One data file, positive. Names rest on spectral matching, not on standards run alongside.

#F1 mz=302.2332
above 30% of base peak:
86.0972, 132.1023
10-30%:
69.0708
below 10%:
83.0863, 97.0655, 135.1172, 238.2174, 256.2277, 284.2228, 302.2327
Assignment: Ion C16H32NO4+, likely [M+H]+ of C16H31NO4; structure open. Likely class: Carboxylic acids and derivatives. RT 13.6 min.
Annotated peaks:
- 302.2327 precursor
- 284.2228 C16H30NO3+ (H2O lost)
- 256.2277 C15H30NO2+ (CH2O2 lost)
- 238.2174 C15H28NO+ (CH2O2 + H2O lost)
- 135.1172 C10H15+ (C6H17NO4 lost)
- 132.1023 C6H14NO2+ (C10H18O2 lost)
- 86.0972 C5H12N+
- 69.0708 C5H9+

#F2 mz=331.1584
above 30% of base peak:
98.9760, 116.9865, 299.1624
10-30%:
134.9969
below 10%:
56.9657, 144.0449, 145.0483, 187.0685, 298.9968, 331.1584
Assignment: No annotation. RT 14.3 min.

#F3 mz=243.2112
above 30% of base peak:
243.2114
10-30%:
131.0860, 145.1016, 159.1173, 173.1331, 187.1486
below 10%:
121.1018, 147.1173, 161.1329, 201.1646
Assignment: Composition C18H27+; not identified further. RT 14.4 min.
Annotated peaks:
- 243.2114 precursor
- 201.1646 C15H21+ (C3H6 lost)
- 187.1486 C14H19+ (C4H8 lost)
- 173.1331 C13H17+ (C5H10 lost)
- 161.1329 C12H17+ (C6H10 lost)
- 159.1173 C12H15+ (C6H12 lost)
- 147.1173 C11H15+ (C7H12 lost)
- 145.1016 C11H13+ (C7H14 lost)
- 131.0860 C10H11+ (C8H16 lost)
- 121.1018 C9H13+ (C9H14 lost)

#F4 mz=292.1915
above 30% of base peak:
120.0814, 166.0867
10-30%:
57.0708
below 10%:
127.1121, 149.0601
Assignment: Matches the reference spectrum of Phe-C8:0. Formula C17H25NO3, ion [M+H]+, structure CCCCCCCC(=O)NC(Cc1ccccc1)C(=O)O. RT 13.9 min.
Annotated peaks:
- 166.0867 C9H12NO2+ (piece *NC(Cc1ccccc1)C(=O)O)
- 149.0601 C9H9O2+ (piece *C(Cc1ccccc1)C(=O)O)
- 127.1121 C8H15O+ (piece *C(=O)CCCCCCC)
- 120.0814 C8H10N+ phenylalanine immonium
- 57.0708 C4H9+ (piece *CCCC)

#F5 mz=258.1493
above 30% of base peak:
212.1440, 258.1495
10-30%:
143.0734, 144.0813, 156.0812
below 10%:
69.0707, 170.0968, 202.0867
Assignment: Ion C16H20NO2+, likely [M+H]+ of C16H19NO2; structure open. RT 14.3 min.
Annotated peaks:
- 258.1495 precursor
- 212.1440 C15H18N+ (CH2O2 lost)
- 202.0867 C12H12NO2+ (C4H8 lost)
- 170.0968 C12H12N+ (C4H8O2 lost)
- 156.0812 C11H10N+ (C5H10O2 lost)
- 144.0813 C10H10N+ (C6H10O2 lost)
- 143.0734 C10H9N+•
- 69.0707 C5H9+ (C11H11NO2 lost)
Possible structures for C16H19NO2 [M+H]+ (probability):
- 4-methyl-2-(naphthalen-2-ylamino)pentanoic acid, CC(C)CC(Nc1ccc2ccccc2c1)C(=O)O (0.16)
- something else (0.84)

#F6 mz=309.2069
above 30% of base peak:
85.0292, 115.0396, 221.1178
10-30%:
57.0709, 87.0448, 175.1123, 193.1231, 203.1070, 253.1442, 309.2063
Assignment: Composition C18H29O4+; not identified further. RT 13.7 min.
Annotated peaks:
- 309.2063 precursor
- 253.1442 C14H21O4+ (C4H8 lost)
- 221.1178 C13H17O3+ (C5H12O lost)
- 193.1231 C12H17O2+ (C6H12O2 lost)
- 175.1123 C12H15O+ (C6H14O3 lost)
- 115.0396 C5H7O3+ (C13H22O lost)
- 87.0448 C4H7O2+
- 85.0292 C4H5O2+
- 57.0709 C4H9+

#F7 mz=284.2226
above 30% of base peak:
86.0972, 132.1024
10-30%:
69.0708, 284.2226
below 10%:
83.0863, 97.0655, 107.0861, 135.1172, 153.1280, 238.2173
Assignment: Ion C16H30NO3+, likely [M+H]+ of C16H29NO3; structure open. RT 13.7 min.
Annotated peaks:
- 284.2226 precursor
- 238.2173 C15H28NO+ (CH2O2 lost)
- 135.1172 C10H15+ (C6H15NO3 lost)
- 132.1024 C6H14NO2+ (C10H16O lost)
- 107.0861 C8H11+ (C8H19NO3 lost)
- 86.0972 C5H12N+ (C11H18O3 lost)
- 69.0708 C5H9+

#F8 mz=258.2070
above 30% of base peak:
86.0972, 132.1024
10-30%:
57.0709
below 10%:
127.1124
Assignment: C14H27NO3, seen as [M+H]+. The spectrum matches Leu-C8:0, CCCCCCCC(=O)NC(CC(C)C)C(=O)O (MSI level 2). No standard was run, so an isomer is possible. RT 13.8 min.
Annotated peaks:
- 132.1024 C6H14NO2+ (C8H14O lost)
- 127.1124 C8H15O+ (C6H13NO2 lost)
- 86.0972 C5H12N+ (C9H16O3 lost)
- 57.0709 C4H9+

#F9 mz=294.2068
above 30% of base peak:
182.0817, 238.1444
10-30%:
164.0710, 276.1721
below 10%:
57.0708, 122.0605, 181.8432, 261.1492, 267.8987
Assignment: Ion C17H28NO3+, likely [M+H]+ of C17H27NO3; structure open. RT 14.3 min.
Annotated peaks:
- 276.1721 C17H24O3+•
- 238.1444 C13H20NO3+ (C4H8 lost)
- 182.0817 C9H12NO3+ (C8H16 lost)
- 164.0710 C9H10NO2+ (C8H18O lost)
- 122.0605 C7H8NO+ (C10H20O2 lost)
- 57.0708 C4H9+

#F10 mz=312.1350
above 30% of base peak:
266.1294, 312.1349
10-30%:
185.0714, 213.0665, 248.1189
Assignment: Ion C17H18N3O3+, likely [M+H]+ of C17H17N3O3; structure open. RT 13.8 min.
Annotated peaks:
- 312.1349 precursor
- 266.1294 C16H16N3O+ (CH2O2 lost)
- 248.1189 C16H14N3+ (CH2O2 + H2O lost)
- 213.0665 C12H9N2O2+ (C5H9NO lost)
- 185.0714 C11H9N2O+ (C6H9NO2 lost)
Possible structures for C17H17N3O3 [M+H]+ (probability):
- CC(C)C(NC(=O)c1cc2c(cn1)[nH]c1ccccc12)C(=O)O (0.31)
- CC(C)C(NC(=O)c1nccc2c1[nH]c1ccccc12)C(=O)O (in silico) (0.09)
- something else (0.60)

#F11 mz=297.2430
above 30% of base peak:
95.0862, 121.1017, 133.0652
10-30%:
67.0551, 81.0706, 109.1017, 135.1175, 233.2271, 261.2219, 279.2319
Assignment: Composition C18H33O3+; not identified further. Another ion of the same compound would help confirm this. RT 14.1 min.
Annotated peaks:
- 279.2319 C18H31O2+ (H2O lost)
- 261.2219 C18H29O+ (2 H2O lost)
- 233.2271 C17H29+ (CH2O2 + H2O lost)
- 135.1175 C10H15+ (C8H18O3 lost)
- 133.0652 C9H9O+ (C9H24O2 lost)
- 121.1017 C9H13+ (C9H20O3 lost)
- 109.1017 C8H13+ (C10H20O3 lost)
- 95.0862 C7H11+
- 81.0706 C6H9+
- 67.0551 C5H7+

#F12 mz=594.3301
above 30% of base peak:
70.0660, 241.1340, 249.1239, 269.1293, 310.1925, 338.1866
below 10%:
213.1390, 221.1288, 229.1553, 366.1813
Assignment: Ion C32H44N5O6+, likely [M+H]+ of C32H43N5O6; structure open. RT 14.4 min.
Annotated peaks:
- 338.1866 C20H24N3O2+
- 310.1925 C19H24N3O+
- 269.1293 C16H17N2O2+
- 249.1239 C13H17N2O3+
- 241.1340 C15H17N2O+
- 229.1553 C11H21N2O3+
- 221.1288 C12H17N2O2+
- 213.1390 C14H17N2+
- 70.0660 C4H8N+

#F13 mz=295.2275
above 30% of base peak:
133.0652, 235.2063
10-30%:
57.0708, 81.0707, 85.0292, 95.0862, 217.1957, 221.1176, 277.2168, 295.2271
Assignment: Composition C18H31O3+; not identified further. RT 13.7 min.
Annotated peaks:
- 295.2271 precursor
- 277.2168 C18H29O2+ (H2O lost)
- 235.2063 C16H27O+ (C2H4O2 lost)
- 217.1957 C16H25+ (C2H6O3 lost)
- 133.0652 C9H9O+ (C9H22O2 lost)
- 95.0862 C7H11+
- 85.0292 C4H5O2+
- 81.0707 C6H9+
- 57.0708 C4H9+

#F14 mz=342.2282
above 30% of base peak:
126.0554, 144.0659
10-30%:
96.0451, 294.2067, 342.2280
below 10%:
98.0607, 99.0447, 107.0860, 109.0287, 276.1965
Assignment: Composition C18H32NO5+; not identified further. RT 14.2 min.
Annotated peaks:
- 342.2280 precursor
- 294.2067 C17H28NO3+ (CH4O2 lost)
- 276.1965 C17H26NO2+ (CH6O3 lost)
- 144.0659 C6H10NO3+ (C12H22O2 lost)
- 126.0554 C6H8NO2+
- 99.0447 C5H7O2+
- 98.0607 C5H8NO+
- 96.0451 C5H6NO+

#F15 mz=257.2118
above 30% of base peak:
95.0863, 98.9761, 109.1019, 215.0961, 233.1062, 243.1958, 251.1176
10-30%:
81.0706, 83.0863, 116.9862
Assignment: Composition C15H29O3+; not identified further. RT 14.0 min.
Annotated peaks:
- 243.1958 C14H27O3+ (CH2 lost)
- 109.1019 C8H13+ (C7H16O3 lost)
- 95.0863 C7H11+ (C8H18O3 lost)
- 83.0863 C6H11+ (C9H18O3 lost)
- 81.0706 C6H9+ (C9H20O3 lost)

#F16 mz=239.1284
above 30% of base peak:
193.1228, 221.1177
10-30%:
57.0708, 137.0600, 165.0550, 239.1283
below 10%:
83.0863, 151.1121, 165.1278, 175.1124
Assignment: Ion C13H19O4+, likely [M+H]+ of C13H18O4; structure open. RT 14.0 min.
Annotated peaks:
- 239.1283 precursor
- 221.1177 C13H17O3+ (H2O lost)
- 193.1228 C12H17O2+ (CH2O2 lost)
- 175.1124 C12H15O+ (CH2O2 + H2O lost)
- 165.1278 C11H17O+ (C2H2O3 lost)
- 165.0550 C9H9O3+ (C4H10O lost)
- 151.1121 C10H15O+ (C3H4O3 lost)
- 137.0600 C8H9O2+ (C5H10O2 lost)
- 83.0863 C6H11+ (C7H8O4 lost)
- 57.0708 C4H9+ (C9H10O4 lost)

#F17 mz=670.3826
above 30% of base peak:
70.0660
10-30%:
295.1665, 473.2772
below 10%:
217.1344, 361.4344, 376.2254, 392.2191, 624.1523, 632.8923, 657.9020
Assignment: Ion C35H52N5O8+, likely [M+H]+ of C35H51N5O8; structure open. Likely class: Polypeptides. RT 14.0 min.
Annotated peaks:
- 473.2772 C25H37N4O5+ (C10H15NO3 lost)
- 392.2191 C20H30N3O5+
- 376.2254 C20H30N3O4+
- 295.1665 C15H23N2O4+
- 217.1344 C13H17N2O+
- 70.0660 C4H8N+

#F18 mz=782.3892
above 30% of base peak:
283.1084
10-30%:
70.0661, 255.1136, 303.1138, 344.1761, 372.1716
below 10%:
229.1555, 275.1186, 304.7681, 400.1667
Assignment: No annotation. RT 13.8 min.

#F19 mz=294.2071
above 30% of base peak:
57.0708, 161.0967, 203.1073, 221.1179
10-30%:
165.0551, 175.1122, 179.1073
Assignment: Composition C17H28NO3+; not identified further. Likely class: Benzene and substituted derivatives. RT 13.9 min.
Annotated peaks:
- 221.1179 C13H17O3+ (C4H11N lost)
- 179.1073 C11H15O2+ (C6H13NO lost)
- 175.1122 C12H15O+ (C5H13NO2 lost)
- 165.0551 C9H9O3+ (C8H19N lost)
- 161.0967 C11H13O+ (C6H15NO2 lost)
- 57.0708 C4H9+

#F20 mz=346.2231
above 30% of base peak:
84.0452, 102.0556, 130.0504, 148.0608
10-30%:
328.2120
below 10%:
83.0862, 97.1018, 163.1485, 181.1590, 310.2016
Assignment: Ion C17H32NO6+, likely [M+H]+ of C17H31NO6; structure open. RT 13.8 min.
Annotated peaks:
- 181.1590 C12H21O+ (C5H11NO5 lost)
- 148.0608 C5H10NO4+ (C12H22O2 lost)
- 130.0504 C5H8NO3+
- 102.0556 C4H8NO2+
- 97.1018 C7H13+
- 84.0452 C4H6NO+
- 83.0862 C6H11+

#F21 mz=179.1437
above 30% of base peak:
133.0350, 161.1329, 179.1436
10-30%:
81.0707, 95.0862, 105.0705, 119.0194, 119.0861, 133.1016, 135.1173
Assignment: Composition C12H19O+; not identified further. RT 13.9 min.
Annotated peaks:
- 179.1436 precursor
- 161.1329 C12H17+ (H2O lost)
- 135.1173 C10H15+ (C2H4O lost)
- 133.1016 C10H13+ (C2H6O lost)
- 119.0861 C9H11+ (C3H8O lost)
- 105.0705 C8H9+ (C4H10O lost)
- 95.0862 C7H11+ (C5H8O lost)
- 81.0707 C6H9+ (C6H10O lost)

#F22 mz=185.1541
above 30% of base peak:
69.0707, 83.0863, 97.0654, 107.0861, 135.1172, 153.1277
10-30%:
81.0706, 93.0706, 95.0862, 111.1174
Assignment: Composition C11H21O2+; not identified further. RT 13.7 min.
Annotated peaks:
- 153.1277 C10H17O+ (CH4O lost)
- 135.1172 C10H15+ (CH6O2 lost)
- 111.1174 C8H15+ (C3H6O2 lost)
- 107.0861 C8H11+ (C3H10O2 lost)
- 97.0654 C6H9O+ (C5H12O lost)
- 95.0862 C7H11+ (C4H10O2 lost)
- 93.0706 C7H9+ (C4H12O2 lost)
- 83.0863 C6H11+ (C5H10O2 lost)
- 81.0706 C6H9+ (C5H12O2 lost)
- 69.0707 C5H9+ (C6H12O2 lost)

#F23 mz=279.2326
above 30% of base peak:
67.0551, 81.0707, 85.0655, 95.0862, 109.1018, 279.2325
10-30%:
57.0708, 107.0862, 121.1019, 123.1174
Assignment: Composition C18H31O2+; not identified further. RT 14.1 min.
Annotated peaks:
- 279.2325 precursor
- 123.1174 C9H15+ (C9H16O2 lost)
- 121.1019 C9H13+ (C9H18O2 lost)
- 109.1018 C8H13+ (C10H18O2 lost)
- 107.0862 C8H11+ (C10H20O2 lost)
- 95.0862 C7H11+ (C11H20O2 lost)
- 85.0655 C5H9O+ (C13H22O lost)
- 81.0707 C6H9+ (C12H22O2 lost)
- 67.0551 C5H7+
- 57.0708 C4H9+

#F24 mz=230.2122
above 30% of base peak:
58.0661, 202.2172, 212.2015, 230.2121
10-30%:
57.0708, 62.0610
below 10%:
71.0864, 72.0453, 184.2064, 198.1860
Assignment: Ion C13H28NO2+, likely [M+H]+ of C13H27NO2; structure open. RT 14.3 min.
Annotated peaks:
- 230.2121 precursor
- 212.2015 C13H26NO+ (H2O lost)
- 202.2172 C12H28NO+ (CO lost)
- 198.1860 C12H24NO+ (CH4O lost)
- 184.2064 C12H26N+ (CH2O2 lost)
- 72.0453 C3H6NO+ (C10H22O lost)
- 71.0864 C5H11+ (C8H17NO2 lost)
- 62.0610 C2H8NO+ (C11H20O lost)
- 58.0661 C3H8N+ (C10H20O2 lost)
- 57.0708 C4H9+ (C9H19NO2 lost)

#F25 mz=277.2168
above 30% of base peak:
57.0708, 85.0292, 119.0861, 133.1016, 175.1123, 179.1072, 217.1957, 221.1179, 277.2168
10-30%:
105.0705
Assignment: Composition C18H29O2+; not identified further. RT 13.7 min.
Annotated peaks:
- 277.2168 precursor
- 217.1957 C16H25+ (C2H4O2 lost)
- 179.1072 C11H15O2+ (C7H14 lost)
- 175.1123 C12H15O+ (C6H14O lost)
- 133.1016 C10H13+ (C8H16O2 lost)
- 119.0861 C9H11+ (C9H18O2 lost)
- 105.0705 C8H9+ (C10H20O2 lost)
- 85.0292 C4H5O2+ (C14H24 lost)
- 57.0708 C4H9+

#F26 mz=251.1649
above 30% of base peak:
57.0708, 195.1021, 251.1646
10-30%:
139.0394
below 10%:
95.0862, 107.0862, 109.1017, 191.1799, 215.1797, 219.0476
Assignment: Ion C15H23O3+, likely [M+H]+ of C15H22O3; structure open. RT 13.9 min.
Annotated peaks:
- 251.1646 precursor
- 195.1021 C11H15O3+ (C4H8 lost)
- 139.0394 C7H7O3+ (C8H16 lost)
- 109.1017 C8H13+ (C7H10O3 lost)
- 107.0862 C8H11+ (C7H12O3 lost)
- 95.0862 C7H11+ (C8H12O3 lost)
- 57.0708 C4H9+ (C11H14O3 lost)
Possible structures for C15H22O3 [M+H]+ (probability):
- 3,5-Di-Tert-Butyl-4-Hydroxybenzoic Acid, CC(C)(C)c1cc(C(=O)O)cc(C(C)(C)C)c1O (0.15)
- something else (0.85)

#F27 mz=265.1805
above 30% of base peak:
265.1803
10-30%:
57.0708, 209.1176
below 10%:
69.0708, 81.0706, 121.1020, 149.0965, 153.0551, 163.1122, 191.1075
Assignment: Ion C16H25O3+, likely [M+H]+ of C16H24O3; structure open. RT 14.0 min.
Annotated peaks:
- 265.1803 precursor
- 209.1176 C12H17O3+ (C4H8 lost)
- 191.1075 C12H15O2+ (C4H10O lost)
- 163.1122 C11H15O+ (C5H10O2 lost)
- 153.0551 C8H9O3+ (C8H16 lost)
- 149.0965 C10H13O+ (C6H12O2 lost)
- 121.1020 C9H13+ (C7H12O3 lost)
- 81.0706 C6H9+ (C10H16O3 lost)
- 69.0708 C5H9+ (C11H16O3 lost)
- 57.0708 C4H9+

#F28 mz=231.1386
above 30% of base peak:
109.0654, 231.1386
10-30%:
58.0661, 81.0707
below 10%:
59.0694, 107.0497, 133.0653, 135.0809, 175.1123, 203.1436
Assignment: Composition C15H19O2+; not identified further. RT 13.8 min.
Annotated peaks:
- 231.1386 precursor
- 203.1436 C14H19O+ (CO lost)
- 175.1123 C12H15O+ (C3H4O lost)
- 135.0809 C9H11O+ (C6H8O lost)
- 133.0653 C9H9O+ (C6H10O lost)
- 109.0654 C7H9O+ (C8H10O lost)
- 107.0497 C7H7O+ (C8H12O lost)
- 81.0707 C6H9+ (C9H10O2 lost)

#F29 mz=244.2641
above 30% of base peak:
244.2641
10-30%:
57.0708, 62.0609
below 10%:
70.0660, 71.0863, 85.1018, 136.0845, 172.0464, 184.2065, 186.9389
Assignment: Ion C15H34NO+, likely [M+H]+ of C15H33NO; structure open. RT 13.8 min.
Annotated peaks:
- 244.2641 precursor
- 184.2065 C12H26N+ (C3H8O lost)
- 85.1018 C6H13+ (C9H21NO lost)
- 71.0863 C5H11+ (C10H23NO lost)
- 70.0660 C4H8N+ (C11H26O lost)
- 62.0609 C2H8NO+ (C13H26 lost)
- 57.0708 C4H9+ (C11H25NO lost)
Possible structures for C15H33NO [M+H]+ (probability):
- 2-(tridecan-2-ylamino)ethanol, CCCCCCCCCCCC(C)NCCO (0.15)
- something else (0.85)

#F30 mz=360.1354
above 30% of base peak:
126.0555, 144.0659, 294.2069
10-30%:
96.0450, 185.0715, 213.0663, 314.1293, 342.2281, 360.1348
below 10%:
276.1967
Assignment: Ion C21H18N3O3+, likely [M+H]+ of C21H17N3O3; structure open. RT 14.2 min.
Annotated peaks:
- 360.1348 precursor
- 314.1293 C20H16N3O+ (CH2O2 lost)
- 213.0663 C12H9N2O2+ (C9H9NO lost)
- 185.0715 C11H9N2O+ (C10H9NO2 lost)
- 144.0659 C6H10NO3+
- 126.0555 C6H8NO2+
- 96.0450 C5H6NO+
Possible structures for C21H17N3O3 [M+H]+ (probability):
- O=C(NC(Cc1ccccc1)C(=O)O)c1nccc2c1[nH]c1ccccc12 (0.44)
- O=C(NC(Cc1ccccc1)C(=O)O)c1cc2c(cn1)[nH]c1ccccc12 (0.07)
- something else (0.49)

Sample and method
Organism or sample type: Pseudomonas fluorescens
MS platform: Q Exactive
Preparation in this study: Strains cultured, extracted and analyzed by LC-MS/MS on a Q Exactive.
This injection: strain: Pf3
Study: Tiny Earth JGI strains Batch 1
Accession: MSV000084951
